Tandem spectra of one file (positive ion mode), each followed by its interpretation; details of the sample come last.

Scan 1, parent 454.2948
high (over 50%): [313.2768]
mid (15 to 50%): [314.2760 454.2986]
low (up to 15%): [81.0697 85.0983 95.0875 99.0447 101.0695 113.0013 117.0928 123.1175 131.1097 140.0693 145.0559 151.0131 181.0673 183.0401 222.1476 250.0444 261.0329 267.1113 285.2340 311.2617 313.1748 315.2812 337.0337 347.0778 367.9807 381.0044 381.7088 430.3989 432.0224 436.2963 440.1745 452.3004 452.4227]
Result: Lipid: LPE 16:0 (C21H44NO7P, [M+H]+). RT 5.8 min.
Annotated peaks: m/z 81.0697 C6H9+; m/z 99.0447 C5H7O2+; m/z 123.1175 C9H15+

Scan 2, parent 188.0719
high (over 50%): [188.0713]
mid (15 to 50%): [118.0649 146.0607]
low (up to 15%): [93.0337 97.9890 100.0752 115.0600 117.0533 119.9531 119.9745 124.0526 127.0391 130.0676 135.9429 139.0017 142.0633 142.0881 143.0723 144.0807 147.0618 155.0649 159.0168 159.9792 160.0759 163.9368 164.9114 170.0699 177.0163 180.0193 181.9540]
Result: Composition C11H10NO2+; not identified further. (p = 0.98). RT 0.9 min.
Annotated peaks: m/z 93.0337 C6H5O+ loss of C5H5NO; m/z 118.0649 C8H8N+ loss of C3H2O2; m/z 144.0807 C10H10N+ loss of CO2; m/z 146.0607 C9H8NO+ loss of C2H2O; m/z 160.0759 C10H10NO+ loss of CO; m/z 188.0713 C11H10NO2+ (precursor)

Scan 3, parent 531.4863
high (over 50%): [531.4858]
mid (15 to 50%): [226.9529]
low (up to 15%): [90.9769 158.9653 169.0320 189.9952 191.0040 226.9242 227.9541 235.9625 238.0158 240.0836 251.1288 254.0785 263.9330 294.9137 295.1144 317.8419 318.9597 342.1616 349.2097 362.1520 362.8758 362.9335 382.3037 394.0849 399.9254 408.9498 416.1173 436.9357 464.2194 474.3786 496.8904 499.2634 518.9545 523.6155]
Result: Unassigned. RT 9.6 min.

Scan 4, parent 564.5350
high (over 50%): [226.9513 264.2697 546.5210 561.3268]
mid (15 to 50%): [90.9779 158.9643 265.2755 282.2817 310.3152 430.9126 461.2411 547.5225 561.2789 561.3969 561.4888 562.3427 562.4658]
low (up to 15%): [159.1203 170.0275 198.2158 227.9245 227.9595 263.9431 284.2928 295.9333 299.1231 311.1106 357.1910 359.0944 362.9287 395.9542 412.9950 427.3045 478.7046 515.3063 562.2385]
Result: [M+H]+ of Cer 18:1;O2/18:1, C36H69NO3 (rule-based lipid annotation). Double-bond positions are not determined. RT 9.8 min.
Annotated peaks: m/z 264.2697 C18H34N+; m/z 284.2928 C18H38NO+; m/z 546.5210 C36H68NO2+ loss of H2O

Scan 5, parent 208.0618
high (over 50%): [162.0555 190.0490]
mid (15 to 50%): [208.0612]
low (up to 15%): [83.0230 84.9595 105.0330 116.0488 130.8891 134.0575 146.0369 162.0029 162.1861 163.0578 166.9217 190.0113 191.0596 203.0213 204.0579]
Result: Ion C10H10NO4+, likely [M+H]+ of C10H9NO4; structure open. (p = 0.95). RT 1.5 min.
Annotated peaks: m/z 116.0488 C8H6N+ loss of C2H4O4; m/z 162.0555 C9H8NO2+ loss of CH2O2; m/z 190.0490 C10H8NO3+ loss of H2O; m/z 208.0612 C10H10NO4+ (precursor)
Structure candidates for C10H9NO4 [M+H]+, most likely first: 2-(6-hydroxy-2-oxo-1,3-dihydroindol-3-yl)acetic acid, O=C(O)CC1C(=O)Nc2cc(O)ccc21, p=0.08; 2-(7-hydroxy-2-oxo-1,3-dihydroindol-3-yl)acetic acid, O=C(O)CC1C(=O)Nc2c(O)cccc21, p=0.07; 2-(5-hydroxy-2-oxo-1,3-dihydroindol-3-yl)acetic acid, O=C(O)CC1C(=O)Nc2ccc(O)cc21 (in silico), p=0.05; something else, p=0.80

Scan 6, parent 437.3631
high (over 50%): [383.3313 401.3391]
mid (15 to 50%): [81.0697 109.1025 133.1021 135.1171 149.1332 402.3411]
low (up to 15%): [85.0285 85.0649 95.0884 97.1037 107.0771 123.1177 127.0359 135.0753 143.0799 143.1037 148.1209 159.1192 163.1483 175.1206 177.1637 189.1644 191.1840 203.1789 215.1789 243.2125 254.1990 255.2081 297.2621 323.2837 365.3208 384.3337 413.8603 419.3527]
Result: Ion C27H49O4+, likely [M+H]+ of C27H48O4; structure open. Class: Steroids and steroid derivatives. (p = 0.98). RT 5.2 min.
Annotated peaks: m/z 81.0697 C6H9+; m/z 85.0285 C4H5O2+; m/z 85.0649 C5H9O+; m/z 109.1025 C8H13+; m/z 123.1177 C9H15+; m/z 133.1021 C10H13+; m/z 135.1171 C10H15+; m/z 149.1332 C11H17+; m/z 163.1483 C12H19+; m/z 177.1637 C13H21+; m/z 189.1644 C14H21+; m/z 203.1789 C15H23+; m/z 215.1789 C16H23+; m/z 365.3208 C27H41+ loss of H8O4; m/z 383.3313 C27H43O+ loss of 3 H2O; m/z 401.3391 C27H45O2+ loss of 2 H2O; m/z 419.3527 C27H47O3+ loss of H2O
Structure candidates for C27H48O4 [M+H]+, most likely first: CC(CCC(O)C(C)(C)O)C1CCC2C3CC(O)C4CC(O)CCC4(C)C3CCC12C (in silico), p=0.06; Cholestane-3,5,6,26-tetrol, CC(CO)CCCC(C)C1CCC2C3CC(O)C4(O)CC(O)CCC4(C)C3CCC12C, p=0.05; CC(CO)CCCC(C)C1CCC2C3C(O)C(O)C4CC(O)CCC4(C)C3CCC12C, p=0.04; CC(CCC(O)C(C)(C)O)C1CCC2C3C(O)CC4CC(O)CCC4(C)C3CCC12C, p=0.04; something else, p=0.81

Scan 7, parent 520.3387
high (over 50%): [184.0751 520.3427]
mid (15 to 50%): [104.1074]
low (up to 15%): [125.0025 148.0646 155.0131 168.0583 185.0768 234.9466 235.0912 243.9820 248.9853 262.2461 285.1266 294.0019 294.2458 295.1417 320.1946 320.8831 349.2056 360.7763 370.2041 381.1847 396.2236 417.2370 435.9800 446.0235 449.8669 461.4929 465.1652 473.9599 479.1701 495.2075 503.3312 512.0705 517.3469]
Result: [M+H]+ of LPC 18:2, C26H50NO7P (rule-based lipid annotation). RT 5.9 min.
Annotated peaks: m/z 104.1074 C5H14NO+; m/z 184.0751 C12H10NO+; m/z 417.2370 C21H38O6P+ loss of C5H13NO; m/z 520.3427 C26H51NO7P+ (precursor)

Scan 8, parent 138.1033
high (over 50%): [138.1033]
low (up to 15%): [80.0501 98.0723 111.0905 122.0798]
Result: Ion C7H12N3+, likely [M+H]+ of C7H11N3; structure open. (p = 0.90). RT 9.6 min.
Annotated peaks: m/z 80.0501 C5H6N+ loss of C2H6N2; m/z 98.0723 C4H8N3+ loss of C3H4; m/z 111.0905 C6H11N2+ loss of HCN; m/z 138.1033 C7H12N3+ (precursor)
Structure candidates for C7H11N3 [M+H]+, most likely first: 5-amino-4-ethyl-2,3-dihydropyrrole-4-carbonitrile, CCC1(C#N)CCN=C1N, p=0.12; 6-ethyl-2-methylpyrimidin-4-amine, CCc1cc(N)nc(C)n1, p=0.04; 1,2-diazabicyclo[3.2.1]octane-3-carbonitrile, N#CC1CC2CCN(C2)N1, p=0.04; something else, p=0.80

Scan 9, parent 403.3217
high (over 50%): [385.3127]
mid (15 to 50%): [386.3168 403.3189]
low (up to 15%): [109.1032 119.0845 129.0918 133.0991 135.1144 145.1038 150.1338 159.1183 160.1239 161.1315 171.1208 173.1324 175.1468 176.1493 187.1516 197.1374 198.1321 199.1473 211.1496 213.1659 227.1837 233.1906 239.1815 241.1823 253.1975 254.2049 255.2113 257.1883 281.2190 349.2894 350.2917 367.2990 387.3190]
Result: Ion C26H43O3+, likely [M+H-2H2O]+ of C26H46O5; structure open. Class: Steroids and steroid derivatives. (p = 0.83). RT 4.4 min.
Annotated peaks: m/z 129.0918 C7H13O2+; m/z 161.1315 C12H17+; m/z 173.1324 C13H17+; m/z 199.1473 C15H19+; m/z 211.1496 C16H19+ loss of C10H24O3; m/z 255.2113 C19H27+ loss of C7H16O3; m/z 257.1883 C18H25O+ loss of C8H18O2; m/z 349.2894 C26H37+ loss of 3 H2O; m/z 367.2990 C26H39O+ loss of 2 H2O; m/z 385.3127 C26H41O2+ loss of H2O; m/z 403.3189 C26H43O3+ (precursor)
Structure candidates for C26H46O5 [M+H-2H2O]+, most likely first: CC(CCC(O)CCO)C1CCC2C3C(O)CC4CC(O)CCC4(C)C3CC(O)C12C, p=0.10; CC(CCCC(O)CO)C1CCC2C3C(O)CC4CC(O)CCC4(C)C3CC(O)C12C (in silico), p=0.06; CC(CC(O)CCCO)C1CCC2C3C(O)CC4CC(O)CCC4(C)C3CC(O)C12C, p=0.06; CC(O)C(O)CCC(C)C1CCC2C3C(O)CC4CC(O)CCC4(C)C3CC(O)C12C, p=0.03; something else, p=0.75

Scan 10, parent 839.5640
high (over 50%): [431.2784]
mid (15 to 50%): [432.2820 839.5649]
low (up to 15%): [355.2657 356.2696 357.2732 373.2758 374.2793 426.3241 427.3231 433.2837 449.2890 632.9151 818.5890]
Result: Composition C48H80NaO10+; not identified further. Class: Steroids and steroid derivatives. (p = 1.00). RT 4.5 min.
Annotated peaks: m/z 355.2657 C24H35O2+; m/z 373.2758 C24H37O3+; m/z 427.3231 C28H43O3+; m/z 839.5649 C48H80NaO10+ (precursor)

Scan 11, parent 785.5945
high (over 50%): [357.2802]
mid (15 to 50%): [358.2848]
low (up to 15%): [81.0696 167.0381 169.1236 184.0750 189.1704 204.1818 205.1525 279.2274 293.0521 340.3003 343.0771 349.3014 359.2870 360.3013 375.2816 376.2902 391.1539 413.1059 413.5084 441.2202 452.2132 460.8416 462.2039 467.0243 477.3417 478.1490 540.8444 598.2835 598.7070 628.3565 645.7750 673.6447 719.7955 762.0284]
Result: Composition C48H81O8+; not identified further. (p = 0.94). RT 5.2 min.
Annotated peaks: m/z 81.0696 C6H9+; m/z 169.1236 C10H17O2+; m/z 357.2802 C24H37O2+; m/z 477.3417 C25H49O8+

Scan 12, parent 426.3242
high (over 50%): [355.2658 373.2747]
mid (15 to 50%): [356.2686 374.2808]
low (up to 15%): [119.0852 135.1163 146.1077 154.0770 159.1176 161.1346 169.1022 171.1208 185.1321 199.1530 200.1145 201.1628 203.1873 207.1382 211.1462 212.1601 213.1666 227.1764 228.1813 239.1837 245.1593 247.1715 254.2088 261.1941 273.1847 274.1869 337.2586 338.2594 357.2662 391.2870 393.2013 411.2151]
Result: Level 3: C24H40O5 | [M+NH4]+ | cholic acid or isomer | CC(CCC(=O)O)C1CCC2C3C(O)CC4CC(O)CCC4(C)C3CC(O)C12C. Class: Lipids and lipid-like molecules / Steroids and steroid derivatives. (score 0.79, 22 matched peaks). RT 4.5 min.
Annotated peaks: m/z 119.0852 C9H11+; m/z 135.1163 C10H15+; m/z 159.1176 C12H15+; m/z 185.1321 C14H17+; m/z 355.2658 C24H35O2+ loss of H9NO3; m/z 373.2747 C24H37O3+ loss of 2 H2O + NH3; m/z 391.2870 C24H39O4+ loss of H2O + NH3

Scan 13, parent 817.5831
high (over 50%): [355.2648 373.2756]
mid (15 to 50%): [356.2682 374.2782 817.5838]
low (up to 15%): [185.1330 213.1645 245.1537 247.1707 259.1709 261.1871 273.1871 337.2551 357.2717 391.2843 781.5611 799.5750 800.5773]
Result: Composition C48H81O10+; not identified further. Class: Steroids and steroid derivatives. (p = 1.00). RT 4.5 min.
Annotated peaks: m/z 213.1645 C16H21+; m/z 337.2551 C24H33O+; m/z 355.2648 C24H35O2+; m/z 373.2756 C24H37O3+; m/z 391.2843 C24H39O4+; m/z 799.5750 C48H79O9+ loss of H2O; m/z 817.5838 C48H81O10+ (precursor)
Structure candidates for C24H40O5 [2M+H]+, most likely first: cholic acid, CC(CCC(=O)O)C1CCC2C3C(O)CC4CC(O)CCC4(C)C3CC(O)C12C, p=0.30; something else, p=0.70

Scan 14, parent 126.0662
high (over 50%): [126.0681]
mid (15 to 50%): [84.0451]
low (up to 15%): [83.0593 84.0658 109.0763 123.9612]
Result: Ion C5H8N3O+, likely [M+H]+ of C5H7N3O; structure open. (p = 0.98). RT 10.0 min.
Annotated peaks: m/z 83.0593 C4H7N2+ loss of HNCO; m/z 84.0451 C4H6NO+ loss of CH2N2
Structure candidates for C5H7N3O [M+H]+, most likely first: 2-amino-4-hydroxy-6-methylpyrimidine, Cc1cc(O)nc(N)n1, p=0.34; 1-Methylcytosine, Cn1ccc(N)nc1=O, p=0.14; something else, p=0.52

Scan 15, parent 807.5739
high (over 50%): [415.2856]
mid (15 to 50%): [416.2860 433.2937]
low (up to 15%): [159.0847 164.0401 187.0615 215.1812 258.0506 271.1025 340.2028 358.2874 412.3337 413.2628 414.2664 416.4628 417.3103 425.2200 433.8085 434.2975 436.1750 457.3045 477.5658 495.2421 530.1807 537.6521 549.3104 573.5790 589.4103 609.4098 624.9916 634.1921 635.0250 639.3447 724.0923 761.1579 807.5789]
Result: Composition C48H80NaO8+; not identified further. (p = 0.95). RT 5.3 min.
Annotated peaks: m/z 187.0615 C8H11O5+; m/z 215.1812 C16H23+; m/z 415.2856 C26H39O4+; m/z 417.3103 C28H42NaO+; m/z 425.2200 C22H33O8+; m/z 457.3045 C30H42NaO2+; m/z 609.4098 C36H58NaO6+ loss of C12H22O2; m/z 807.5789 C48H80NaO8+ (precursor)

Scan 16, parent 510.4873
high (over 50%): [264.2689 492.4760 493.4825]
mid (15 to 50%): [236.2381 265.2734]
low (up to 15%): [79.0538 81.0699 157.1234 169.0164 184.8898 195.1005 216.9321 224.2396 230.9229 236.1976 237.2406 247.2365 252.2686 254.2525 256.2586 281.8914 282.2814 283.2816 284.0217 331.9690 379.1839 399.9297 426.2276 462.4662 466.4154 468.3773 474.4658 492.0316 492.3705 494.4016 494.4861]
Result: Lipid: Cer 32:1;O2 (C32H63NO3, [M+H]+). Only the total of carbons and double bonds is known. RT 9.2 min.
Annotated peaks: m/z 236.2381 C16H30N+; m/z 252.2686 C17H34N+; m/z 264.2689 C18H34N+; m/z 282.2814 C18H36NO+; m/z 474.4658 C32H60NO+ loss of 2 H2O; m/z 492.4760 C32H62NO2+ loss of H2O

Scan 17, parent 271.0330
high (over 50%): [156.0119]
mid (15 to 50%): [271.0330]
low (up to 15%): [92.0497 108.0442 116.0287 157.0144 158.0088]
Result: Putatively sulfamethizole (C9H10N4O2S2, [M+H]+): c1(C)nnc(NS(=O)(=O)c2ccc(N)cc2)s1 Regioisomers cannot be ruled out by MS2. Class: Benzenoids / Benzene and substituted derivatives. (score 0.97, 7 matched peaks). RT 2.2 min.
Annotated peaks: m/z 92.0497 C6H6N+ from *c1ccc(N)cc1; m/z 108.0442 C6H6NO+ loss of C3H5N3OS2; m/z 116.0287 C3H6N3S+ loss of C6H5NO2S; m/z 156.0119 C6H6NO2S+ from *S(=O)(=O)c1ccc(N)cc1; m/z 158.0088 C6H8NS2+ loss of C3H3N3O2; m/z 271.0330 C9H11N4O2S2+ (precursor)

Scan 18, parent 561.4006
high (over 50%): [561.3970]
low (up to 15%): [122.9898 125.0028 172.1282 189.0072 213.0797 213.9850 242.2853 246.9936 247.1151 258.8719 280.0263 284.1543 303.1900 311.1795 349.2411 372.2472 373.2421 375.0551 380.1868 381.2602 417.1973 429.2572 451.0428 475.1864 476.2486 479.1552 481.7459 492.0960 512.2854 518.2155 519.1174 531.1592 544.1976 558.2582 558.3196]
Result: No annotation. RT 6.4 min.

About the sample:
Organism: Homo sapiens
MS platform: impact
This injection: method: C18 reverse phase, ESI positive, Maxis Impact HD; extract: ethanol-water (9:1); time: day 24; clinical group: healthy; material: feces
Project: Malawi Legume Study
Accession: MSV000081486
